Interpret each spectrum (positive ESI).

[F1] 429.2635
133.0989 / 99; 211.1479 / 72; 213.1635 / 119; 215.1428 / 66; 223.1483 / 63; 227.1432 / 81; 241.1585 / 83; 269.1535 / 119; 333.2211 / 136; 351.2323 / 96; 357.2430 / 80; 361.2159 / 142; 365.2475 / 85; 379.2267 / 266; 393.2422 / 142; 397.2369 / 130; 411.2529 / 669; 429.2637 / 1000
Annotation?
Ion formula C26H37O5+; adduct and structure open. Retention time: 10.9 min.
Peaks:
m/z 429.2637 C26H37O5+ precursor
m/z 411.2529 C26H35O4+ (loss of H2O)
m/z 393.2422 C26H33O3+ (loss of 2 H2O)
m/z 379.2267 C25H31O3+ (loss of CH6O2)
m/z 365.2475 C25H33O2+ (loss of CH2O2 + H2O)
m/z 357.2430 C23H33O3+ (loss of C3H4O2)
m/z 351.2323 C24H31O2+ (loss of C2H6O3)
m/z 333.2211 C24H29O+ (loss of C2H8O4)
m/z 269.1535 C18H21O2+
m/z 241.1585 C17H21O+
m/z 227.1432 C16H19O+
m/z 223.1483 C17H19+
m/z 215.1428 C15H19O+
m/z 213.1635 C16H21+
m/z 211.1479 C16H19+

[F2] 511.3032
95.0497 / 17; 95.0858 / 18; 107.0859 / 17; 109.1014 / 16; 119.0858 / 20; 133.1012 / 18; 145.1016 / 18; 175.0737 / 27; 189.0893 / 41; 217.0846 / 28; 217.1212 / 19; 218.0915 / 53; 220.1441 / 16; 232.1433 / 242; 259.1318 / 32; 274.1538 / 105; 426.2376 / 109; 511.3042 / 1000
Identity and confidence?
C29H44NaO6+; most likely C29H44O6 as [M+Na]+. No structure assigned. Another ion of the same compound would help confirm this. Retention time: 10.8 min.
Peaks:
m/z 511.3042 C29H44NaO6+ precursor
m/z 426.2376 C24H35NaO5+•
m/z 274.1538 C15H23NaO3+•
m/z 259.1318 C14H20NaO3+
m/z 218.0915 C11H15NaO3+•
m/z 217.1212 C12H18NaO2+
m/z 217.0846 C11H14NaO3+
m/z 189.0893 C10H14NaO2+
m/z 175.0737 C9H12NaO2+
m/z 145.1016 C11H13+
m/z 133.1012 C10H13+
m/z 119.0858 C9H11+
m/z 109.1014 C8H13+
m/z 107.0859 C8H11+
m/z 95.0858 C7H11+
m/z 95.0497 C6H7O+

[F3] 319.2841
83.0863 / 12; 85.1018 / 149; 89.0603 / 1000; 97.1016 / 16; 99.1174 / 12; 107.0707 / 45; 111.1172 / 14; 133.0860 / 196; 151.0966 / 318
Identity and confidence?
C18H38O4, seen as [M+H]+. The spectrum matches Triethylene Glycol Monododecyl Ether, CCCCCCCCCCCCOCCOCCOCCO (MSI level 2). The spectrum does not place double bonds or branches. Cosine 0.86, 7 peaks. Retention time: 10.9 min.
Peaks:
m/z 151.0966 C6H15O4+
m/z 111.1172 C8H15+
m/z 107.0707 C4H11O3+
m/z 99.1174 C7H15+
m/z 97.1016 C7H13+
m/z 85.1018 C6H13+

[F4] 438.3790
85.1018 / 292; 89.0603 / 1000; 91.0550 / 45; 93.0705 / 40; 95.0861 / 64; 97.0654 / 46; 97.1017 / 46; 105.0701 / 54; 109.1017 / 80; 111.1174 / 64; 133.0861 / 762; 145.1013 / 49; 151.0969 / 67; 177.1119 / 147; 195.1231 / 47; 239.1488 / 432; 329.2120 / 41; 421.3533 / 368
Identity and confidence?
C23H52NO6+; most likely C23H48O6 as [M+NH4]+. No structure assigned. Retention time: 10.9 min.
Peaks:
m/z 421.3533 C23H49O6+ (loss of NH3)
m/z 239.1488 C10H23O6+
m/z 195.1231 C8H19O5+
m/z 151.0969 C6H15O4+
m/z 145.1013 C11H13+
m/z 111.1174 C8H15+
m/z 109.1017 C8H13+
m/z 105.0701 C8H9+
m/z 97.1017 C7H13+
m/z 97.0654 C6H9O+
m/z 95.0861 C7H11+
m/z 93.0705 C7H9+
m/z 91.0550 C7H7+
m/z 85.1018 C6H13+
Chance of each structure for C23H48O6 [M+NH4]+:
30% 2-[2-[2-[2-(2-tridecoxyethoxy)ethoxy]ethoxy]ethoxy]ethanol, CCCCCCCCCCCCCOCCOCCOCCOCCOCCO
70% none of these

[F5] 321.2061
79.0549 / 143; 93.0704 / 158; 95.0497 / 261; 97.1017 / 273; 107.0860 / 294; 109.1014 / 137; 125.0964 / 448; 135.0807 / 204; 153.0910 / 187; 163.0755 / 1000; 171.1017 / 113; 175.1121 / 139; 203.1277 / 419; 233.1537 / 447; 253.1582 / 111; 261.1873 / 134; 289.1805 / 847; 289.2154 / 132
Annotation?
C19H29O4+; most likely C19H28O4 as [M+H]+. No structure assigned. Retention time: 10.9 min.
Peaks:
m/z 289.1805 C18H25O3+ (loss of CH4O)
m/z 233.1537 C15H21O2+ (loss of C4H8O2)
m/z 203.1277 C10H19O4+
m/z 175.1121 C12H15O+
m/z 171.1017 C9H15O3+
m/z 163.0755 C10H11O2+
m/z 153.0910 C9H13O2+
m/z 135.0807 C9H11O+
m/z 125.0964 C8H13O+
m/z 109.1014 C8H13+
m/z 107.0860 C8H11+
m/z 97.1017 C7H13+
m/z 95.0497 C6H7O+
m/z 93.0704 C7H9+
m/z 79.0549 C6H7+

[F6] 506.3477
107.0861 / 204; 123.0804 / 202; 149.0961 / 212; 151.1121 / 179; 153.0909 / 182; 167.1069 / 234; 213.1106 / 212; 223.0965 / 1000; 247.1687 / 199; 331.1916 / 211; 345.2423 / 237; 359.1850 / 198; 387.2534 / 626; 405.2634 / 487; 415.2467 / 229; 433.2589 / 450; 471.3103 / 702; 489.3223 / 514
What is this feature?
Ion formula C29H48NO6+; adduct and structure open. Retention time: 10.9 min.
Peaks:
m/z 489.3223 C29H45O6+ (loss of NH3)
m/z 471.3103 C29H43O5+ (loss of H2O + NH3)
m/z 433.2589 C25H37O6+ (loss of C4H11N)
m/z 405.2634 C24H37O5+
m/z 387.2534 C24H35O4+
m/z 345.2423 C22H33O3+
m/z 331.1916 C20H27O4+
m/z 223.0965 C12H15O4+
m/z 167.1069 C10H15O2+
m/z 153.0909 C9H13O2+
m/z 151.1121 C10H15O+
m/z 149.0961 C10H13O+
m/z 123.0804 C8H11O+
m/z 107.0861 C8H11+

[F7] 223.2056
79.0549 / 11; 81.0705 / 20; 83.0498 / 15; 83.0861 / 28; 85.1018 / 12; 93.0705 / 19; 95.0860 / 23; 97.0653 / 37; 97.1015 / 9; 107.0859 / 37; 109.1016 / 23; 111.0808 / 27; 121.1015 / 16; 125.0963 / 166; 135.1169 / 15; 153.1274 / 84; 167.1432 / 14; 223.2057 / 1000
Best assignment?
C15H27O+; most likely C15H26O as [M+H]+. No structure assigned. Retention time: 10.8 min.
Peaks:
m/z 223.2057 C15H27O+ precursor
m/z 167.1432 C11H19O+ (loss of C4H8)
m/z 153.1274 C10H17O+ (loss of C5H10)
m/z 135.1169 C10H15+ (loss of C5H12O)
m/z 125.0963 C8H13O+ (loss of C7H14)
m/z 121.1015 C9H13+
m/z 111.0808 C7H11O+
m/z 109.1016 C8H13+
m/z 107.0859 C8H11+
m/z 97.1015 C7H13+
m/z 97.0653 C6H9O+
m/z 95.0860 C7H11+
m/z 93.0705 C7H9+
m/z 85.1018 C6H13+
m/z 83.0861 C6H11+
m/z 83.0498 C5H7O+
m/z 81.0705 C6H9+
m/z 79.0549 C6H7+
Chance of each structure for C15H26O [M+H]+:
43% 3-heptyl-5,5-dimethylcyclohex-2-en-1-one, CCCCCCCC1=CC(=O)CC(C)(C)C1
57% none of these

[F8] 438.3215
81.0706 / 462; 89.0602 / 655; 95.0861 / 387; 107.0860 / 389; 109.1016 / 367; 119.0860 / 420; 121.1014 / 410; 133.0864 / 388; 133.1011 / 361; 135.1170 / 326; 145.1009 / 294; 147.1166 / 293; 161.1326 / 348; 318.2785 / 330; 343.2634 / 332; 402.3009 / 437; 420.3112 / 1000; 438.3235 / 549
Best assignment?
Ion formula C25H44NO5+; adduct and structure open. Retention time: 10.8 min.
Peaks:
m/z 438.3235 C25H44NO5+ precursor
m/z 420.3112 C25H42NO4+ (loss of H2O)
m/z 402.3009 C25H40NO3+ (loss of 2 H2O)
m/z 343.2634 C23H35O2+ (loss of C2H9NO3)
m/z 161.1326 C12H17+
m/z 147.1166 C11H15+
m/z 145.1009 C11H13+
m/z 135.1170 C10H15+
m/z 133.1011 C10H13+
m/z 121.1014 C9H13+
m/z 119.0860 C9H11+
m/z 109.1016 C8H13+
m/z 107.0860 C8H11+
m/z 95.0861 C7H11+
m/z 81.0706 C6H9+

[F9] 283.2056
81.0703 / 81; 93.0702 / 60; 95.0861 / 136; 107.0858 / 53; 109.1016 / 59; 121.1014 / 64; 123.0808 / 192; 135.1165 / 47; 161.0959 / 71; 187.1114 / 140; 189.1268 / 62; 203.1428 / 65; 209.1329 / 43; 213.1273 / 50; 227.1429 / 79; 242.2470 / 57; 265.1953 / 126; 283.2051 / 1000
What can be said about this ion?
Ion formula C20H27O+; adduct and structure open. Retention time: 11.0 min.
Peaks:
m/z 283.2051 C20H27O+ precursor
m/z 265.1953 C20H25+ (loss of H2O)
m/z 227.1429 C16H19O+ (loss of C4H8)
m/z 213.1273 C15H17O+ (loss of C5H10)
m/z 209.1329 C16H17+ (loss of C4H10O)
m/z 203.1428 C14H19O+ (loss of C6H8)
m/z 187.1114 C13H15O+ (loss of C7H12)
m/z 161.0959 C11H13O+
m/z 135.1165 C10H15+
m/z 123.0808 C8H11O+
m/z 121.1014 C9H13+
m/z 109.1016 C8H13+
m/z 107.0858 C8H11+
m/z 95.0861 C7H11+
m/z 93.0702 C7H9+
m/z 81.0703 C6H9+

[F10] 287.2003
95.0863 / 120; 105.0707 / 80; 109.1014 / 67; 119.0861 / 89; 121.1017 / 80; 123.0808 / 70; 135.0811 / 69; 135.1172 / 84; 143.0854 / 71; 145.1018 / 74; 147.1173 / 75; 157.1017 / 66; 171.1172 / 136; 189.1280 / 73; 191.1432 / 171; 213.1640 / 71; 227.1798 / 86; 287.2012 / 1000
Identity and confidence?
Ion formula C19H27O2+; adduct and structure open. Retention time: 10.9 min.
Peaks:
m/z 287.2012 C19H27O2+ precursor
m/z 227.1798 C17H23+ (loss of C2H4O2)
m/z 213.1640 C16H21+ (loss of C3H6O2)
m/z 191.1432 C13H19O+ (loss of C6H8O)
m/z 189.1280 C13H17O+ (loss of C6H10O)
m/z 171.1172 C13H15+
m/z 157.1017 C12H13+
m/z 147.1173 C11H15+
m/z 145.1018 C11H13+
m/z 143.0854 C11H11+
m/z 135.1172 C10H15+
m/z 135.0811 C9H11O+
m/z 123.0808 C8H11O+
m/z 121.1017 C9H13+
m/z 119.0861 C9H11+
m/z 109.1014 C8H13+
m/z 105.0707 C8H9+
m/z 95.0863 C7H11+

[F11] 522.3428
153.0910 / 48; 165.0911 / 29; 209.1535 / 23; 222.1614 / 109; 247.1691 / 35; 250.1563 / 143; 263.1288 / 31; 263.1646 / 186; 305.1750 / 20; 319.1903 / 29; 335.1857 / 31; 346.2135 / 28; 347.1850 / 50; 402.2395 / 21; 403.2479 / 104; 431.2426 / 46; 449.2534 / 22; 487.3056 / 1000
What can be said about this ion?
Ion formula C29H48NO7+; adduct and structure open. Retention time: 10.8 min.
Peaks:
m/z 487.3056 C29H43O6+ (loss of H2O + NH3)
m/z 403.2479 C24H35O5+
m/z 347.1850 C20H27O5+
m/z 263.1646 C16H23O3+
m/z 250.1563 C15H22O3+•
m/z 222.1614 C14H22O2+•
m/z 153.0910 C9H13O2+

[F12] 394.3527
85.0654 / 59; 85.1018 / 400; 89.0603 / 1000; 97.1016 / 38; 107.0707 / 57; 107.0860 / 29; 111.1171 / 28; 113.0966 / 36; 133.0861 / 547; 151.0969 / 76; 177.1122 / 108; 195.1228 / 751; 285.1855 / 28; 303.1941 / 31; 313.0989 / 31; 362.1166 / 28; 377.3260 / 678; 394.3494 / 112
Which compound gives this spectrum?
C21H48NO5+; most likely C21H44O5 as [M+NH4]+. No structure assigned. Retention time: 10.9 min.
Peaks:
m/z 394.3494 C21H48NO5+ precursor
m/z 377.3260 C21H45O5+ (loss of NH3)
m/z 195.1228 C8H19O5+
m/z 151.0969 C6H15O4+
m/z 107.0707 C4H11O3+
m/z 85.1018 C6H13+
m/z 85.0654 C5H9O+
Chance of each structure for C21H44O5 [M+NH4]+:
39% 2-[2-[2-(2-tridecoxyethoxy)ethoxy]ethoxy]ethanol, CCCCCCCCCCCCCOCCOCCOCCOCCO
11% 2-[2-[2-[2-(11-methyldodecoxy)ethoxy]ethoxy]ethoxy]ethanol, CC(C)CCCCCCCCCCOCCOCCOCCOCCO
3% CCCCCCCCCC(C)CCOCCOCCOCCOCCO (in silico)
47% none of these

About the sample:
Source given for the study: environmental samples
Instrument: Q Exactive
Preparation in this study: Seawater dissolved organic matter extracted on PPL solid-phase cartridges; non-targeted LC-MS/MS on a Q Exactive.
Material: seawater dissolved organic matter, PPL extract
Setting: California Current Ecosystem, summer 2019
Extract: PPL solid-phase extraction
Project: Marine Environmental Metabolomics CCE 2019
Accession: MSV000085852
